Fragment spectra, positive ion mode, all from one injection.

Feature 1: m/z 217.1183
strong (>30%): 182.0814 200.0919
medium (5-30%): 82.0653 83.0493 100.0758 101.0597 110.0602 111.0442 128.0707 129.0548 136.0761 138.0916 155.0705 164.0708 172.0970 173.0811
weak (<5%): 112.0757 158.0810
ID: Ion formula C9H17N2O4+; adduct and structure open. Estimated probability 1.00. Elutes at 1.1 min.
Annotated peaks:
- m/z 82.0653 C5H8N+
- m/z 83.0493 C5H7O+
- m/z 100.0758 C5H10NO+
- m/z 101.0597 C5H9O2+
- m/z 110.0602 C6H8NO+
- m/z 111.0442 C6H7O2+
- m/z 128.0707 C6H10NO2+ (C3H7NO2 lost)
- m/z 129.0548 C6H9O3+ (C3H8N2O lost)
- m/z 136.0761 C8H10NO+ (CH7NO3 lost)
- m/z 138.0916 C8H12NO+ (CH5NO3 lost)
- m/z 155.0705 C8H11O3+ (CH6N2O lost)
- m/z 158.0810 C7H12NO3+ (C2H5NO lost)
- m/z 164.0708 C9H10NO2+ (2 H2O + NH3 lost)
- m/z 172.0970 C8H14NO3+ (CH3NO lost)
- m/z 173.0811 C8H13O4+ (CH4N2 lost)
- m/z 182.0814 C9H12NO3+ (H2O + NH3 lost)
- m/z 200.0919 C9H14NO4+ (NH3 lost)

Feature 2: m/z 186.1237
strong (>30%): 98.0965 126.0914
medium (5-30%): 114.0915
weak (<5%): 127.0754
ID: Ion C8H16N3O2+, likely [M+H]+ of C8H15N3O2; structure open. Estimated probability 0.93. Elutes at 2.6 min.
Annotated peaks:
- m/z 98.0965 C6H12N+ (C2H4N2O2 lost)
- m/z 114.0915 C6H12NO+ (C2H4N2O lost)
- m/z 126.0914 C7H12NO+ (CH4N2O lost)

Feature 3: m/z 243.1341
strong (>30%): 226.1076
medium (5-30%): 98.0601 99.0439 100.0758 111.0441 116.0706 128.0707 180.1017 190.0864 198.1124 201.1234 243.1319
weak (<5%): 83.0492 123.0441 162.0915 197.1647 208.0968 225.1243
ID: Ion formula C11H19N2O4+; adduct and structure open. Estimated probability 1.00. Elutes at 1.6 min.
Annotated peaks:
- m/z 98.0601 C5H8NO+
- m/z 99.0439 C5H7O2+
- m/z 100.0758 C5H10NO+
- m/z 111.0441 C6H7O2+
- m/z 116.0706 C5H10NO2+
- m/z 128.0707 C6H10NO2+
- m/z 180.1017 C10H14NO2+ (CH5NO2 lost)
- m/z 190.0864 C11H12NO2+ (2 H2O + NH3 lost)
- m/z 198.1124 C10H16NO3+ (CH3NO lost)
- m/z 201.1234 C9H17N2O3+ (C2H2O lost)
- m/z 225.1243 C11H17N2O3+ (H2O lost)
- m/z 226.1076 C11H16NO4+ (NH3 lost)
- m/z 243.1319 precursor

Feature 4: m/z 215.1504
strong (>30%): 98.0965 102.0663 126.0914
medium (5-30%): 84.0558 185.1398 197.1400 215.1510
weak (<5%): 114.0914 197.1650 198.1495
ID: Ion C9H19N4O2+, likely [M+H]+ of C9H18N4O2; structure open. Estimated probability 0.79. Elutes at 1.9 min.
Annotated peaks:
- m/z 84.0558 C3H6N3+
- m/z 98.0965 C6H12N+
- m/z 102.0663 C3H8N3O+
- m/z 126.0914 C7H12NO+ (C2H7N3O lost)
- m/z 185.1398 C8H17N4O+ (CH2O lost)
- m/z 197.1400 C9H17N4O+ (H2O lost)
- m/z 215.1510 precursor

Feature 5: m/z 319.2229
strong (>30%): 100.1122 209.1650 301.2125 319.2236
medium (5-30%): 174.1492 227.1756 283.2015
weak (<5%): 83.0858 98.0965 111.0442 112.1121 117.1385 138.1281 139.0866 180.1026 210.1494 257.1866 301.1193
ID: Ion C15H31N2O5+, likely [M+H]+ of C15H30N2O5; structure open. Estimated probability 0.95. Elutes at 2.2 min.
Candidates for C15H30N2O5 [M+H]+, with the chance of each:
- NCCCCCCNC(=O)CCCCC(=O)OCC(O)CO (in silico) (0.13)
- something else (0.87)
Annotated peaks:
- m/z 100.1122 C6H14N+
- m/z 112.1121 C7H14N+
- m/z 117.1385 C6H17N2+
- m/z 174.1492 C9H20NO2+
- m/z 209.1650 C12H21N2O+
- m/z 227.1756 C12H23N2O2+ (C3H8O3 lost)
- m/z 283.2015 C15H27N2O3+ (2 H2O lost)
- m/z 301.2125 C15H29N2O4+ (H2O lost)
- m/z 319.2236 precursor

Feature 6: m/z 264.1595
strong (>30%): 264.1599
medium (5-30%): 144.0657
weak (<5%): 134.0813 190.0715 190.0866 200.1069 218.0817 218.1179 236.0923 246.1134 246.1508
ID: Ion formula C15H22NO3+; adduct and structure open. Estimated probability 0.94. Elutes at 1.3 min.
Annotated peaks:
- m/z 134.0813 C5H12NO3+
- m/z 144.0657 C6H10NO3+
- m/z 190.0866 C11H12NO2+ (C4H10O lost)
- m/z 200.1069 C13H14NO+ (C2H8O2 lost)
- m/z 218.1179 C13H16NO2+ (C2H6O lost)
- m/z 264.1599 precursor

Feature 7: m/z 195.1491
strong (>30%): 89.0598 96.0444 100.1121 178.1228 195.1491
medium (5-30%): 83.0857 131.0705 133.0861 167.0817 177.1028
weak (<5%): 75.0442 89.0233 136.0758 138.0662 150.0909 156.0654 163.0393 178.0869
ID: Ion formula C11H19N2O+; adduct and structure open. Estimated probability 0.99. Elutes at 2.2 min.
Annotated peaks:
- m/z 83.0857 C6H11+
- m/z 96.0444 C5H6NO+ (C6H13N lost)
- m/z 100.1121 C6H14N+ (C5H5NO lost)
- m/z 136.0758 C8H10NO+ (C3H9N lost)
- m/z 150.0909 C9H12NO+ (C2H7N lost)
- m/z 178.1228 C11H16NO+ (NH3 lost)
- m/z 195.1491 precursor

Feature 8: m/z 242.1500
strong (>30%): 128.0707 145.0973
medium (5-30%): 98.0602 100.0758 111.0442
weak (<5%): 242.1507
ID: Ion formula probably C11H20N3O3+. This ion alone may not settle the call. Estimated probability 0.78. Elutes at 1.9 min.
Annotated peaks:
- m/z 98.0602 C5H8NO+
- m/z 100.0758 C5H10NO+
- m/z 111.0442 C6H7O2+
- m/z 128.0707 C6H10NO2+
- m/z 145.0973 C6H13N2O2+ (C5H7NO lost)
- m/z 242.1507 precursor

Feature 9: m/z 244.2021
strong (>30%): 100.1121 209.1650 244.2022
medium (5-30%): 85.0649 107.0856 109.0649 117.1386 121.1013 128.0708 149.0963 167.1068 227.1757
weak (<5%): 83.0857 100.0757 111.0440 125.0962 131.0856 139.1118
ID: Ion C12H26N3O2+, likely [M+H]+ of C12H25N3O2; structure open. Estimated probability 0.94. Elutes at 1.0 min.
Candidates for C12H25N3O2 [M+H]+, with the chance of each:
- N'-(6-aminohexyl)hexanediamide, NCCCCCCNC(=O)CCCCC(N)=O (0.52)
- something else (0.48)
Annotated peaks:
- m/z 85.0649 C5H9O+
- m/z 100.1121 C6H14N+
- m/z 107.0856 C8H11+
- m/z 109.0649 C7H9O+
- m/z 117.1386 C6H17N2+
- m/z 121.1013 C9H13+
- m/z 128.0708 C6H10NO2+
- m/z 209.1650 C12H21N2O+ (H2O + NH3 lost)
- m/z 227.1757 C12H23N2O2+ (NH3 lost)
- m/z 244.2022 precursor

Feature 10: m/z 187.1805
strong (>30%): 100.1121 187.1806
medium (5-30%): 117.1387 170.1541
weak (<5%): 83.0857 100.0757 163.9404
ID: Ion C10H23N2O+, likely [M+H]+ of C10H22N2O; structure open. Estimated probability 0.98. Elutes at 2.1 min.
Candidates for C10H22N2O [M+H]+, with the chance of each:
- N-(6-aminohexyl)butanamide, CCCC(=O)NCCCCCCN (in silico) (0.17)
- something else (0.83)
Annotated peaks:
- m/z 100.1121 C6H14N+ (C4H9NO lost)
- m/z 117.1387 C6H17N2+ (C4H6O lost)
- m/z 170.1541 C10H20NO+ (NH3 lost)
- m/z 187.1806 precursor

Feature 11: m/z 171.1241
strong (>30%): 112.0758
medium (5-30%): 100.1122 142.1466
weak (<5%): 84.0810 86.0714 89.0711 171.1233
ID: Ion C7H15N4O+, likely [M+H]+ of C7H14N4O; structure open. Estimated probability 0.93. Elutes at 1.0 min.
Candidates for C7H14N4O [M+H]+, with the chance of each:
- CC=CC(=O)NCCN=C(N)N (in silico) (0.20)
- N-[2-(diaminomethylideneamino)ethyl]cyclopropanecarboxamide, NC(N)=NCCNC(=O)C1CC1 (0.04)
- 2-[2-(2-oxopyrrolidin-1-yl)ethyl]guanidine, NC(N)=NCCN1CCCC1=O (0.04)
- something else (0.72)
Annotated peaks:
- m/z 86.0714 C3H8N3+ (C4H7NO lost)
- m/z 100.1122 C6H14N+ (CHN3O lost)
- m/z 112.0758 C6H10NO+ (CH5N3 lost)
- m/z 171.1233 precursor

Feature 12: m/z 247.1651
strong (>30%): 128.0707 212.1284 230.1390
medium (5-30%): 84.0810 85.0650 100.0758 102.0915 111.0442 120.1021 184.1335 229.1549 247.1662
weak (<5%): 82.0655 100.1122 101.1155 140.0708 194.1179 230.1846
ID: Ion formula C11H23N2O4+; adduct and structure open. Estimated probability 1.00. Elutes at 1.1 min.
Annotated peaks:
- m/z 84.0810 C5H10N+
- m/z 85.0650 C5H9O+
- m/z 100.0758 C5H10NO+
- m/z 102.0915 C5H12NO+
- m/z 111.0442 C6H7O2+
- m/z 120.1021 C5H14NO2+
- m/z 128.0707 C6H10NO2+
- m/z 184.1335 C10H18NO2+ (CH5NO2 lost)
- m/z 194.1179 C11H16NO2+ (2 H2O + NH3 lost)
- m/z 212.1284 C11H18NO3+ (H2O + NH3 lost)
- m/z 229.1549 C11H21N2O3+ (H2O lost)
- m/z 230.1390 C11H20NO4+ (NH3 lost)
- m/z 247.1662 precursor

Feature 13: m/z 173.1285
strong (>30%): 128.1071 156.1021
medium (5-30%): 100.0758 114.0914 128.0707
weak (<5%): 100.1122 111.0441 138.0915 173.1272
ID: Ion C8H17N2O2+, likely [M+H]+ of C8H16N2O2; structure open. Estimated probability 0.90. Elutes at 1.5 min.
Annotated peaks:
- m/z 100.0758 C5H10NO+ (C3H7NO lost)
- m/z 114.0914 C6H12NO+ (C2H5NO lost)
- m/z 128.0707 C6H10NO2+ (C2H7N lost)
- m/z 128.1071 C7H14NO+ (CH3NO lost)
- m/z 156.1021 C8H14NO2+ (NH3 lost)
- m/z 173.1272 precursor

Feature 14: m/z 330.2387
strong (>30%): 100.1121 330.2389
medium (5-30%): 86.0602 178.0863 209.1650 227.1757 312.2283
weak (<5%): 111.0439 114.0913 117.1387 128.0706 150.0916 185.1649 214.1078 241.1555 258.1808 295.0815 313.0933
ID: Ion formula C16H32N3O4+; adduct and structure open. Estimated probability 0.99. Elutes at 2.3 min.
Annotated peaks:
- m/z 86.0602 C4H8NO+
- m/z 100.1121 C6H14N+
- m/z 114.0913 C6H12NO+
- m/z 117.1387 C6H17N2+
- m/z 150.0916 C9H12NO+
- m/z 178.0863 C10H12NO2+
- m/z 209.1650 C12H21N2O+
- m/z 214.1078 C10H16NO4+
- m/z 227.1757 C12H23N2O2+
- m/z 241.1555 C12H21N2O3+ (C4H11NO lost)
- m/z 312.2283 C16H30N3O3+ (H2O lost)
- m/z 330.2389 precursor

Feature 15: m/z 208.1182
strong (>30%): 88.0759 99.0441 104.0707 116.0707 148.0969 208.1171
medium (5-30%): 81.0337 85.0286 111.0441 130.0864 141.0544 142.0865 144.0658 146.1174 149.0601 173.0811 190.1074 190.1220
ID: Ion formula C8H18NO5+; adduct and structure open. Estimated probability 0.99. Elutes at 0.7 min.
Annotated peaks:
- m/z 81.0337 C5H5O+
- m/z 85.0286 C4H5O2+
- m/z 88.0759 C4H10NO+
- m/z 99.0441 C5H7O2+
- m/z 104.0707 C4H10NO2+
- m/z 111.0441 C6H7O2+ (C2H11NO3 lost)
- m/z 116.0707 C5H10NO2+ (C3H8O3 lost)
- m/z 130.0864 C6H12NO2+ (C2H6O3 lost)
- m/z 141.0544 C7H9O3+ (CH9NO2 lost)
- m/z 142.0865 C7H12NO2+ (CH6O3 lost)
- m/z 144.0658 C6H10NO3+ (C2H8O2 lost)
- m/z 146.1174 C7H16NO2+ (CH2O3 lost)
- m/z 148.0969 C6H14NO3+ (C2H4O2 lost)
- m/z 173.0811 C8H13O4+ (H2O + NH3 lost)
- m/z 190.1074 C8H16NO4+ (H2O lost)
- m/z 208.1171 precursor

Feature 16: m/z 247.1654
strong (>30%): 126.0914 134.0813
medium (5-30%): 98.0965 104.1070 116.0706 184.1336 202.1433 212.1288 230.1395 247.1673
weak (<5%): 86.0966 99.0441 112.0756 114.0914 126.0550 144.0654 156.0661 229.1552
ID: Ion formula probably C11H23N2O4+. Estimated probability 0.87. Elutes at 1.8 min.
Annotated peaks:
- m/z 98.0965 C6H12N+
- m/z 104.1070 C5H14NO+
- m/z 116.0706 C5H10NO2+
- m/z 126.0914 C7H12NO+
- m/z 134.0813 C5H12NO3+
- m/z 184.1336 C10H18NO2+ (CH5NO2 lost)
- m/z 202.1433 C10H20NO3+ (CH3NO lost)
- m/z 212.1288 C11H18NO3+ (H2O + NH3 lost)
- m/z 230.1395 C11H20NO4+ (NH3 lost)
- m/z 247.1673 precursor

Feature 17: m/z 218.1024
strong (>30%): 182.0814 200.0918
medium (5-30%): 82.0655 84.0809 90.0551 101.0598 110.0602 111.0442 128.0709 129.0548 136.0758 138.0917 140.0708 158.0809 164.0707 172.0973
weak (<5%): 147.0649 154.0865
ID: Ion C9H16NO5+, likely [M+H]+ of C9H15NO5; structure open. Estimated probability 0.95. Elutes at 2.0 min.
Annotated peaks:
- m/z 82.0655 C5H8N+
- m/z 84.0809 C5H10N+
- m/z 90.0551 C3H8NO2+
- m/z 101.0598 C5H9O2+
- m/z 110.0602 C6H8NO+
- m/z 111.0442 C6H7O2+
- m/z 128.0709 C6H10NO2+ (C3H6O3 lost)
- m/z 129.0548 C6H9O3+ (C3H7NO2 lost)
- m/z 136.0758 C8H10NO+ (CH6O4 lost)
- m/z 138.0917 C8H12NO+ (CH4O4 lost)
- m/z 140.0708 C7H10NO2+ (C2H6O3 lost)
- m/z 147.0649 C6H11O4+ (C3H5NO lost)
- m/z 154.0865 C8H12NO2+ (CH2O2 + H2O lost)
- m/z 158.0809 C7H12NO3+ (C2H4O2 lost)
- m/z 164.0707 C9H10NO2+ (3 H2O lost)
- m/z 172.0973 C8H14NO3+ (CH2O2 lost)
- m/z 182.0814 C9H12NO3+ (2 H2O lost)
- m/z 200.0918 C9H14NO4+ (H2O lost)

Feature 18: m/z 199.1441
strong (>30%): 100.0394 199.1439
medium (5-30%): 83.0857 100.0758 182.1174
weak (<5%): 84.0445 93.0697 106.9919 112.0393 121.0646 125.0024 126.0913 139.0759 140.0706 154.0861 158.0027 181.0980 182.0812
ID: Ion formula C10H19N2O2+; adduct and structure open. Estimated probability 1.00. Elutes at 1.6 min.
Annotated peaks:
- m/z 83.0857 C6H11+
- m/z 100.0394 C4H6NO2+ (C6H13N lost)
- m/z 100.0758 C5H10NO+ (C5H9NO lost)
- m/z 182.1174 C10H16NO2+ (NH3 lost)
- m/z 199.1439 precursor

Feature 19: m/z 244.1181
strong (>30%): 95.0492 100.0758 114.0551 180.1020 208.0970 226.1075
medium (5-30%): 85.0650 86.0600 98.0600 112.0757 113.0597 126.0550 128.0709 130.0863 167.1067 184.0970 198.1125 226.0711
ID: Ion formula C11H18NO5+; adduct and structure open. Estimated probability 1.00. Elutes at 2.5 min.
Annotated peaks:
- m/z 85.0650 C5H9O+
- m/z 86.0600 C4H8NO+
- m/z 95.0492 C6H7O+
- m/z 98.0600 C5H8NO+
- m/z 100.0758 C5H10NO+
- m/z 112.0757 C6H10NO+
- m/z 113.0597 C6H9O2+
- m/z 114.0551 C5H8NO2+
- m/z 126.0550 C6H8NO2+
- m/z 128.0709 C6H10NO2+
- m/z 130.0863 C6H12NO2+
- m/z 167.1067 C10H15O2+ (CH3NO3 lost)
- m/z 180.1020 C10H14NO2+ (CH2O2 + H2O lost)
- m/z 184.0970 C9H14NO3+ (C2H4O2 lost)
- m/z 198.1125 C10H16NO3+ (CH2O2 lost)
- m/z 208.0970 C11H14NO3+ (2 H2O lost)
- m/z 226.1075 C11H16NO4+ (H2O lost)

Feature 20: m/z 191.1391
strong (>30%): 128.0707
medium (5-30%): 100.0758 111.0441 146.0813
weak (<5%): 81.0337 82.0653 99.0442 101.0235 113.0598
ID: Ion formula C8H19N2O3+; adduct and structure open. Estimated probability 1.00. Elutes at 1.1 min.
Annotated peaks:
- m/z 100.0758 C5H10NO+ (C3H9NO2 lost)
- m/z 128.0707 C6H10NO2+ (C2H9NO lost)
- m/z 146.0813 C6H12NO3+ (C2H7N lost)

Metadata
Source given for the study: environmental samples
Instrument: Q Exactive
Sample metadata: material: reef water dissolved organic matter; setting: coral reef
Data set: Moorea2021 Diel PearlJam Recharge
Repository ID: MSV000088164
